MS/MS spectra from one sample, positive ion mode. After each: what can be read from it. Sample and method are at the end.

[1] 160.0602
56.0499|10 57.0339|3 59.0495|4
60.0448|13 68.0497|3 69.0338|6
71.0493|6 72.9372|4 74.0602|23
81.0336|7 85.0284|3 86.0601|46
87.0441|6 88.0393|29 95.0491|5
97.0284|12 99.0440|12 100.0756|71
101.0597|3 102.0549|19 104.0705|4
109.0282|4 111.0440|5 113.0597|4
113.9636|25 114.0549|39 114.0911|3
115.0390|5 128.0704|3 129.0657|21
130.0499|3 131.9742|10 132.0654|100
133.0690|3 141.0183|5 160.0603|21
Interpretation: Composition C6H10NO4+; not identified further. Likely class: Carboxylic acids and derivatives. Possibly formed in the source. (p = 0.99). Eluted at 22 s.
Peak assignments: 56.0499: C3H6N+ | 60.0448: C2H6NO+ | 69.0338: C4H5O+ (C2H5NO3 lost) | 71.0493: C4H7O+ (C2H3NO3 lost) | 74.0602: C3H8NO+ (C3H2O3 lost) | 81.0336: C5H5O+ (CH5NO3 lost) | 86.0601: C4H8NO+ (C2H2O3 lost) | 87.0441: C4H7O2+ (C2H3NO2 lost) | 88.0393: C3H6NO2+ (C3H4O2 lost) | 97.0284: C5H5O2+ (CH5NO2 lost) | 99.0440: C5H7O2+ (CH3NO2 lost) | 102.0549: C4H8NO2+ (C2H2O2 lost) | 114.0549: C5H8NO2+ (CH2O2 lost) | 115.0390: C5H7O3+ (CH3NO lost) | 132.0654: C5H10NO3+ (CO lost) | 160.0603: C6H10NO4+ (precursor)

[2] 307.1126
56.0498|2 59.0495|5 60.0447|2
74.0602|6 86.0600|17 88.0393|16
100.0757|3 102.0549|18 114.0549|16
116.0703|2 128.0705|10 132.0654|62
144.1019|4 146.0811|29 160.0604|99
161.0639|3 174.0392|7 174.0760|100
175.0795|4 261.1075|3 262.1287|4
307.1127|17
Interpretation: C11H19N2O8+; most likely C11H18N2O8 as [M+H]+. No structure assigned. (p = 0.99). Eluted at 22 s.
Ranked candidates for C11H18N2O8 [M+H]+: CC(C(=O)O)N(CCN(CC(=O)O)CC(=O)O)CC(=O)O, p=14% | COC(=O)CN(CCN(CC(=O)O)CC(=O)O)CC(=O)O (in silico), p=4% | CC(CN(CC(=O)O)CC(=O)O)N(CC(=O)O)CC(=O)O, p=3% | other, p=79%
Peak assignments: 59.0495: C3H7O+ | 74.0602: C3H8NO+ | 86.0600: C4H8NO+ | 88.0393: C3H6NO2+ | 102.0549: C4H8NO2+ | 114.0549: C5H8NO2+ | 128.0705: C6H10NO2+ | 132.0654: C5H10NO3+ | 144.1019: C7H14NO2+ | 146.0811: C6H12NO3+ | 160.0604: C6H10NO4+ | 174.0392: C6H8NO5+ | 174.0760: C7H12NO4+ | 307.1127: C11H19N2O8+ (precursor)

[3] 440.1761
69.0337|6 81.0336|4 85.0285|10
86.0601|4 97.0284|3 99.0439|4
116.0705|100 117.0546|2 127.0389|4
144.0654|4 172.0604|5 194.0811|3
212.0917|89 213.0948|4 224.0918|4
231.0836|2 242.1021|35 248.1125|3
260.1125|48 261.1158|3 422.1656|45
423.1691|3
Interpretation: Composition C17H30NO12+; not identified further. (p = 1.00). Eluted at 23 s.
Peak assignments: 69.0337: C4H5O+ | 85.0285: C4H5O2+ | 116.0705: C5H10NO2+ | 172.0604: C7H10NO4+ | 212.0917: C10H14NO4+ | 242.1021: C11H16NO5+ | 260.1125: C11H18NO6+ | 422.1656: C17H28NO11+ (H2O lost)

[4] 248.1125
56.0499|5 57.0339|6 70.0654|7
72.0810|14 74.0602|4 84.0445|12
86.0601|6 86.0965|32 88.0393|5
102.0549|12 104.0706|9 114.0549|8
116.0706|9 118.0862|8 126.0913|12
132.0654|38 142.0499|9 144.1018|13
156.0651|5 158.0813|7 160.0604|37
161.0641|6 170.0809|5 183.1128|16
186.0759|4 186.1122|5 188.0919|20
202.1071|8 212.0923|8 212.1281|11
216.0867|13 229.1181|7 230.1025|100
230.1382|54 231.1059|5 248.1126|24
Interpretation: C10H18NO6+; most likely C10H17NO6 as [M+H]+. No structure assigned. (p = 0.95). Eluted at 23 s.
Peak assignments: 56.0499: C3H6N+ | 57.0339: C3H5O+ | 70.0654: C4H8N+ | 72.0810: C4H10N+ | 74.0602: C3H8NO+ | 84.0445: C4H6NO+ | 86.0601: C4H8NO+ | 86.0965: C5H12N+ | 88.0393: C3H6NO2+ | 102.0549: C4H8NO2+ | 104.0706: C4H10NO2+ | 114.0549: C5H8NO2+ | 116.0706: C5H10NO2+ | 118.0862: C5H12NO2+ | 126.0913: C7H12NO+ | 132.0654: C5H10NO3+ | 142.0499: C6H8NO3+ | 144.1018: C7H14NO2+ | 156.0651: C7H10NO3+ (C3H8O3 lost) | 158.0813: C7H12NO3+ (C3H6O3 lost) | 160.0604: C6H10NO4+ (C4H8O2 lost) | 170.0809: C8H12NO3+ (C2H6O3 lost) | 186.0759: C8H12NO4+ (C2H6O2 lost) | 186.1122: C9H16NO3+ (CH2O3 lost) | 188.0919: C8H14NO4+ (C2H4O2 lost) | 202.1071: C9H16NO4+ (CH2O2 lost) | 212.0923: C10H14NO4+ (2 H2O lost) | 216.0867: C9H14NO5+ (CH4O lost) | 230.1025: C10H16NO5+ (H2O lost) | 248.1126: C10H18NO6+ (precursor)

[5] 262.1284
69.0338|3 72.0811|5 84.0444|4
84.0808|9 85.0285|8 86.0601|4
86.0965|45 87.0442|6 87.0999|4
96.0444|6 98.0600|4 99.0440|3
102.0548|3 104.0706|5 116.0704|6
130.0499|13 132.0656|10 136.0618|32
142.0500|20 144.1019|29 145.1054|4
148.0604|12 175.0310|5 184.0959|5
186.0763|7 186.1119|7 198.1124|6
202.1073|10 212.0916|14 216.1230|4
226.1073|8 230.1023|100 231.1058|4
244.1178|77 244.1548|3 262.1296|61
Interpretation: C11H20NO6+; most likely C11H19NO6 as [M+H]+. No structure assigned. (p = 0.88). Eluted at 26 s.
Peak assignments: 72.0811: C4H10N+ | 84.0444: C4H6NO+ | 84.0808: C5H10N+ | 85.0285: C4H5O2+ | 86.0965: C5H12N+ | 87.0442: C4H7O2+ | 96.0444: C5H6NO+ | 98.0600: C5H8NO+ | 104.0706: C4H10NO2+ | 116.0704: C5H10NO2+ | 130.0499: C5H8NO3+ | 132.0656: C5H10NO3+ | 142.0500: C6H8NO3+ | 144.1019: C7H14NO2+ | 148.0604: C5H10NO4+ | 184.0959: C9H14NO3+ (C2H6O3 lost) | 186.0763: C8H12NO4+ (C3H8O2 lost) | 186.1119: C9H16NO3+ (C2H4O3 lost) | 198.1124: C10H16NO3+ (CH2O2 + H2O lost) | 202.1073: C9H16NO4+ (C2H4O2 lost) | 212.0916: C10H14NO4+ (CH6O2 lost) | 216.1230: C10H18NO4+ (CH2O2 lost) | 226.1073: C11H16NO4+ (2 H2O lost) | 230.1023: C10H16NO5+ (CH4O lost) | 244.1178: C11H18NO5+ (H2O lost) | 262.1296: C11H20NO6+ (precursor)

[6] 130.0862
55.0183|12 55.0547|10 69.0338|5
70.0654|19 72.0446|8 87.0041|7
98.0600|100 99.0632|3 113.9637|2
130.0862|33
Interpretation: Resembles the [M+H]+ spectrum of Methyl aminolevulinate (COC(=O)CCC(=O)CN, m/z 146.0812); the precursor differs by -O. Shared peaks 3, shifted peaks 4. Formula C6H11NO2, [M+H]+. The link is tentative. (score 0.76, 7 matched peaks). Eluted at 27 s.
Peak assignments: 55.0183: C3H3O+ (C3H9NO lost) | 69.0338: C4H5O+ (C2H7NO lost) | 70.0654: C4H8N+ (C2H4O2 lost) | 72.0446: C3H6NO+ (C3H6O lost) | 98.0600: C5H8NO+ (CH4O lost) | 130.0862: C6H12NO2+ (precursor)

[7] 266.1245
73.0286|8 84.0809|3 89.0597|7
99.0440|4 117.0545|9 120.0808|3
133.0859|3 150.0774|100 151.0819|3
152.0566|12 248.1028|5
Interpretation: C11H16N5O3+; most likely C11H15N5O3 as [M+H]+. No structure assigned. Likely class: Purine nucleosides. (p = 0.97). Eluted at 30 s.
Peak assignments: 73.0286: C3H5O2+ | 117.0545: C5H9O3+ | 150.0774: C6H8N5+ | 152.0566: C5H6N5O+

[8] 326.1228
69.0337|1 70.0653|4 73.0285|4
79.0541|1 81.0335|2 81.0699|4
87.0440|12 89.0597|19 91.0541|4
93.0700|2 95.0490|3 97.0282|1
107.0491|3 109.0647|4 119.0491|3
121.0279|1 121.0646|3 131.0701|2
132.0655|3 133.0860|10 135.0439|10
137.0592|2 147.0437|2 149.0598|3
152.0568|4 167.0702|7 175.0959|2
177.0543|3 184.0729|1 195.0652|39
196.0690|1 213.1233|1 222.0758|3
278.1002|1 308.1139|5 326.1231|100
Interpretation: Composition C15H20NO7+; not identified further. (p = 0.91). Eluted at 33 s.
Peak assignments: 70.0653: C4H8N+ | 73.0285: C3H5O2+ | 81.0335: C5H5O+ | 81.0699: C6H9+ | 87.0440: C4H7O2+ | 89.0597: C4H9O2+ | 91.0541: C7H7+ | 93.0700: C7H9+ | 95.0490: C6H7O+ | 107.0491: C7H7O+ | 109.0647: C7H9O+ | 119.0491: C8H7O+ | 121.0646: C8H9O+ | 131.0701: C6H11O3+ | 132.0655: C5H10NO3+ | 133.0860: C6H13O3+ | 135.0439: C8H7O2+ | 137.0592: C8H9O2+ | 147.0437: C9H7O2+ | 149.0598: C9H9O2+ | 167.0702: C9H11O3+ | 175.0959: C8H15O4+ | 177.0543: C10H9O3+ | 195.0652: C10H11O4+ | 222.0758: C11H12NO4+ | 308.1139: C15H18NO6+ (H2O lost) | 326.1231: C15H20NO7+ (precursor)

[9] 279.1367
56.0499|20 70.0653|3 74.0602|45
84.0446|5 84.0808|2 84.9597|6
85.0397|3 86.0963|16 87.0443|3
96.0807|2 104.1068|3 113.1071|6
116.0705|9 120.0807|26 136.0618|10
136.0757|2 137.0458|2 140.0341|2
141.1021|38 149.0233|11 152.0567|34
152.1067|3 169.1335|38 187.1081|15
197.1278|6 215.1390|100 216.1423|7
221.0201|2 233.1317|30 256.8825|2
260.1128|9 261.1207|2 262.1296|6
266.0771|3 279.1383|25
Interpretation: C11H23N2O4S+; most likely C11H22N2O4S as [M+H]+. No structure assigned. Likely class: Carboxylic acids and derivatives. (p = 0.96). Eluted at 35 s.
Ranked candidates for C11H22N2O4S [M+H]+: CC(C)CC(NC(=O)C(N)CCS(C)=O)C(=O)O (in silico), p=9% | CCC(C)C(NC(=O)C(N)CCS(C)=O)C(=O)O (in silico), p=7% | other, p=84%
Peak assignments: 56.0499: C3H6N+ | 74.0602: C3H8NO+ | 84.0446: C4H6NO+ | 86.0963: C5H12N+ | 113.1071: C6H13N2+ | 116.0705: C5H10NO2+ | 120.0807: C8H10N+ | 141.1021: C7H13N2O+ | 149.0233: C8H5O3+ | 169.1335: C9H17N2O+ | 187.1081: C8H15N2O3+ (C3H8OS lost) | 197.1278: C10H17N2O2+ (CH6O2S lost) | 215.1390: C10H19N2O3+ (CH4OS lost) | 233.1317: C10H21N2O2S+ (CH2O2 lost) | 279.1383: C11H23N2O4S+ (precursor)

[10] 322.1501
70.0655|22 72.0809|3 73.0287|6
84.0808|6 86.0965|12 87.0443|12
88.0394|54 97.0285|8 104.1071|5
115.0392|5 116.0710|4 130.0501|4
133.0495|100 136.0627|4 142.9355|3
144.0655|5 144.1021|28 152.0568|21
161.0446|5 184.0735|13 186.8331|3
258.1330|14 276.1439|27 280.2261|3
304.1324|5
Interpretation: C13H24NO8+; most likely C13H23NO8 as [M+H]+. No structure assigned. Likely class: Carboxylic acids and derivatives. (p = 0.93). Eluted at 37 s.
Peak assignments: 70.0655: C4H8N+ | 73.0287: C3H5O2+ | 84.0808: C5H10N+ | 86.0965: C5H12N+ | 87.0443: C4H7O2+ | 88.0394: C3H6NO2+ | 97.0285: C5H5O2+ | 104.1071: C5H14NO+ | 115.0392: C5H7O3+ | 116.0710: C5H10NO2+ | 130.0501: C5H8NO3+ | 133.0495: C5H9O4+ | 144.0655: C6H10NO3+ | 144.1021: C7H14NO2+ | 161.0446: C6H9O5+ | 184.0735: C9H12O4+• | 258.1330: C12H20NO5+ (CH2O2 + H2O lost) | 276.1439: C12H22NO6+ (CH2O2 lost)

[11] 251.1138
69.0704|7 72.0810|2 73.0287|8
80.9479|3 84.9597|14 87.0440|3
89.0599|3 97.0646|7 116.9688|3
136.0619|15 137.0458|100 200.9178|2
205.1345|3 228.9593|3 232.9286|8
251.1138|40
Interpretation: C11H15N4O3+; most likely C11H14N4O3 as [M+H]+. No structure assigned. (p = 0.94). Eluted at 63 s.
Peak assignments: 69.0704: C5H9+ | 73.0287: C3H5O2+ | 97.0646: C6H9O+ | 137.0458: C5H5N4O+ | 251.1138: C11H15N4O3+ (precursor)

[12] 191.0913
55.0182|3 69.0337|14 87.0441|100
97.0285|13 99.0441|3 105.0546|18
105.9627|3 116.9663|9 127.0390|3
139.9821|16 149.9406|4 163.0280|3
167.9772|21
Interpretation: C8H15O5+; most likely C8H14O5 as [M+H]+. No structure assigned. (p = 0.92). Eluted at 89 s.
Ranked candidates for C8H14O5 [M+H]+: CC(O)CC(=O)OC(C)CC(=O)O, p=26% | other, p=74%
Peak assignments: 69.0337: C4H5O+ | 87.0441: C4H7O2+ | 97.0285: C5H5O2+ (C3H10O3 lost) | 105.0546: C4H9O3+ (C4H6O2 lost)

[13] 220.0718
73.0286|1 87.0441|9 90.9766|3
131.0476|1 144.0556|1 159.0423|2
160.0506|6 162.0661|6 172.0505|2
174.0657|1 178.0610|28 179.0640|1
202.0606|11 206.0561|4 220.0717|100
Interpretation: C10H10N3O3+; most likely C10H9N3O3 as [M+H]+. No structure assigned. (p = 0.87). Eluted at 96 s.
Peak assignments: 73.0286: C3H5O2+ | 87.0441: C4H7O2+ | 144.0556: C8H6N3+ (C2H4O3 lost) | 160.0506: C8H6N3O+ (C2H4O2 lost) | 162.0661: C8H8N3O+ (C2H2O2 lost) | 172.0505: C9H6N3O+ (CH4O2 lost) | 174.0657: C9H8N3O+ (CH2O2 lost) | 178.0610: C8H8N3O2+ (C2H2O lost) | 202.0606: C10H8N3O2+ (H2O lost) | 206.0561: C9H8N3O3+ (CH2 lost) | 220.0717: C10H10N3O3+ (precursor)

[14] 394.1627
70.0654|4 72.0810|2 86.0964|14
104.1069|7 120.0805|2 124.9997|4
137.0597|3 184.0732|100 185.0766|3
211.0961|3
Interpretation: Ion C16H21FN7O4+; neutral C16H20FN7O4, RDBE 10; structure open. Eluted at 107 s.
Peak assignments: 70.0654: C4H8N+ | 86.0964: C5H12N+ | 104.1069: C5H14NO+

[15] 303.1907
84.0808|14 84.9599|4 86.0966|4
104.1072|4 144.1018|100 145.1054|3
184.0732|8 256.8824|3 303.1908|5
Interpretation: C14H27N2O5+; most likely C14H26N2O5 as [M+H]+. No structure assigned. Likely class: Carboxylic acids and derivatives. (p = 0.93). Eluted at 114 s.
Peak assignments: 84.0808: C5H10N+ | 86.0966: C5H12N+ | 144.1018: C7H14NO2+ | 303.1908: C14H27N2O5+ (precursor)

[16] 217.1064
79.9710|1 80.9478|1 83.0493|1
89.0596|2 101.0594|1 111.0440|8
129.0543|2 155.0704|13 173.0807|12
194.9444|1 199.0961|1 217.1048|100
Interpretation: Not annotated. Eluted at 126 s.

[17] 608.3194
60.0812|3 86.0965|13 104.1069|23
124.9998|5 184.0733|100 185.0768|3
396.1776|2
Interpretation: Tentative composition C28H51NO11P+. Another ion of the same compound would help confirm this. (p = 0.82). Eluted at 136 s.
Peak assignments: 86.0965: C5H12N+ | 104.1069: C5H14NO+ | 124.9998: C2H6O4P+ | 184.0733: C5H15NO4P+

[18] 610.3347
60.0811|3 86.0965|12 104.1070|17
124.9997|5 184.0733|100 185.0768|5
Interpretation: Composition C28H53NO11P+; not identified further. (p = 0.93). Eluted at 148 s.
Peak assignments: 86.0965: C5H12N+ | 104.1070: C5H14NO+ | 124.9997: C2H6O4P+ | 184.0733: C5H15NO4P+

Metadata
Source given for the study: environmental samples
Instrument: Q Exactive
Preparation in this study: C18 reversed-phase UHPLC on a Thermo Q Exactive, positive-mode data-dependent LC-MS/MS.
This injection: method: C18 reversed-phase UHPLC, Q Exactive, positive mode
Data set: EMP 500 Metabolomics
MassIVE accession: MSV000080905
